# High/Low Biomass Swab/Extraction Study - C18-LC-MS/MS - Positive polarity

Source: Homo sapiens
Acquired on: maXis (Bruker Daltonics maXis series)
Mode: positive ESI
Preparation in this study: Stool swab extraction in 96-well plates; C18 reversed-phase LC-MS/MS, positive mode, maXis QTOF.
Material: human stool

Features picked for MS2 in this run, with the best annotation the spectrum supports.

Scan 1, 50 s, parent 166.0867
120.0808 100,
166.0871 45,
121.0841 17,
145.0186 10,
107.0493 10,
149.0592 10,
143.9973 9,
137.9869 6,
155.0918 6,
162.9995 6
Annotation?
Likely formula C9H11NO2 ([M+H]+, ion C9H12NO2+). (p = 0.99).
Fragment ions: m/z 107.0493 C7H7O+ (loss of C2H5NO) | m/z 120.0808 C8H10N+ (loss of CH2O2) | m/z 149.0592 C9H9O2+ (loss of NH3) | m/z 166.0871 C9H12NO2+ (precursor)
Chance of each structure: Cinnamic acid, O=C(O)C=Cc1ccccc1 as [M+NH4]+ 0.09 | Phenylalanine, NC(Cc1ccccc1)C(=O)O as [M+H]+ 0.09 | none of these 0.82

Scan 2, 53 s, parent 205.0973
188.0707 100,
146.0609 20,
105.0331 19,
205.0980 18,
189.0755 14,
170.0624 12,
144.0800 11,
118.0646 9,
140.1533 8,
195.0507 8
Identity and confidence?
Likely formula C11H12N2O2 ([M+H]+, ion C11H13N2O2+). (p = 0.89).
Fragment ions: m/z 105.0331 C7H5O+ | m/z 118.0646 C8H8N+ (loss of C3H5NO2) | m/z 144.0800 C10H10N+ (loss of CH3NO2) | m/z 146.0609 C9H8NO+ (loss of C2H5NO) | m/z 188.0707 C11H10NO2+ (loss of NH3) | m/z 205.0980 C11H13N2O2+ (precursor)
Chance of each structure for C11H12N2O2 [M+H]+: Tryptophan, NC(Cc1c[nH]c2ccccc12)C(=O)O 0.19 | none of these 0.81

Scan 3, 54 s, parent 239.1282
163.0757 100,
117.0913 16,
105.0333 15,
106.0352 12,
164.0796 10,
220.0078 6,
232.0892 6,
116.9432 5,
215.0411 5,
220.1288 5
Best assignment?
Likely formula C13H18O4 ([M+H]+, ion C13H19O4+). Likely class: Benzene and substituted derivatives. (p = 0.91).
Fragment ions: m/z 105.0333 C7H5O+ | m/z 117.0913 C6H13O2+ | m/z 163.0757 C10H11O2+ (loss of C3H8O2)
Chance of each structure for C13H18O4 [M+H]+: 1-(2-hydroxypropoxy)propan-2-yl benzoate, CC(O)COCC(C)OC(=O)c1ccccc1 0.32 | 1-(1-hydroxypropan-2-yloxy)propan-2-yl benzoate, CC(CO)OCC(C)OC(=O)c1ccccc1 0.07 | none of these 0.61

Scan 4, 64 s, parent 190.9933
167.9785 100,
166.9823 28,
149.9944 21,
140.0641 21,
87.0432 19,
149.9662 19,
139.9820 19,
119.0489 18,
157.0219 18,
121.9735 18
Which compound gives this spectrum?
No annotation.

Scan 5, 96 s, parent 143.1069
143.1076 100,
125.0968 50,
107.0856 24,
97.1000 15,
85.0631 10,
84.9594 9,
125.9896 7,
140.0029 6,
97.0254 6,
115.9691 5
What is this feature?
The ion is C8H15O2+. (p = 0.99).
Fragment ions: m/z 97.1000 C7H13+ (loss of CH2O2) | m/z 107.0856 C8H11+ (loss of 2 H2O) | m/z 125.0968 C8H13O+ (loss of H2O) | m/z 143.1076 C8H15O2+ (precursor)
Chance of each structure for C8H14O2 [M+H]+: 4,6-dimethyloxepan-2-one, CC1COC(=O)CC(C)C1 0.09 | CCCC1CCCC(=O)O1 0.09 | 4-butyl-2-methylidene-1,3-dioxolane, C=C1OCC(CCCC)O1 0.03 | none of these 0.79

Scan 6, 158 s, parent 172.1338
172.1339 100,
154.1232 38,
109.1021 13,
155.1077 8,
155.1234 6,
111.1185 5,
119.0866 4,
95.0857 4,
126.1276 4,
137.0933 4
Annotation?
The ion is C9H18NO2+. Possibly formed in the source. (p = 1.00).
Fragment ions: m/z 95.0857 C7H11+ (loss of C2H7NO2) | m/z 109.1021 C8H13+ (loss of CH5NO2) | m/z 119.0866 C9H11+ (loss of 2 H2O + NH3) | m/z 126.1276 C8H16N+ (loss of CH2O2) | m/z 154.1232 C9H16NO+ (loss of H2O) | m/z 155.1077 C9H15O2+ (loss of NH3) | m/z 172.1339 C9H18NO2+ (precursor)

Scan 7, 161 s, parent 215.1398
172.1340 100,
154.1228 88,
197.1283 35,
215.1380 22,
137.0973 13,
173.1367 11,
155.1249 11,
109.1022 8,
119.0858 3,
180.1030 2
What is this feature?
Likely formula C10H18N2O3 ([M+H]+, ion C10H19N2O3+). (p = 0.98).
Fragment ions: m/z 109.1022 C8H13+ | m/z 137.0973 C9H13O+ (loss of CH6N2O2) | m/z 154.1228 C9H16NO+ (loss of CH3NO2) | m/z 172.1340 C9H18NO2+ (loss of HNCO) | m/z 197.1283 C10H17N2O2+ (loss of H2O) | m/z 215.1380 C10H19N2O3+ (precursor)
Chance of each structure for C10H18N2O3 [M+H]+: Dethiobiotin, CC1NC(=O)NC1CCCCCC(=O)O 0.39 | 2-[1-[(carbamoylamino)methyl]cyclohexyl]acetic acid, NC(=O)NCC1(CC(=O)O)CCCCC1 0.16 | none of these 0.45

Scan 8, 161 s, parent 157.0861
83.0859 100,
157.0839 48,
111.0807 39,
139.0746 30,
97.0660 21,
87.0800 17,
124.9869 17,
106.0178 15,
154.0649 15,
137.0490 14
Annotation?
The ion is C8H13O3+. (p = 0.99).
Fragment ions: m/z 83.0859 C6H11+ (loss of C2H2O3) | m/z 87.0800 C5H11O+ (loss of C3H2O2) | m/z 97.0660 C6H9O+ (loss of C2H4O2) | m/z 111.0807 C7H11O+ (loss of CH2O2) | m/z 139.0746 C8H11O2+ (loss of H2O)
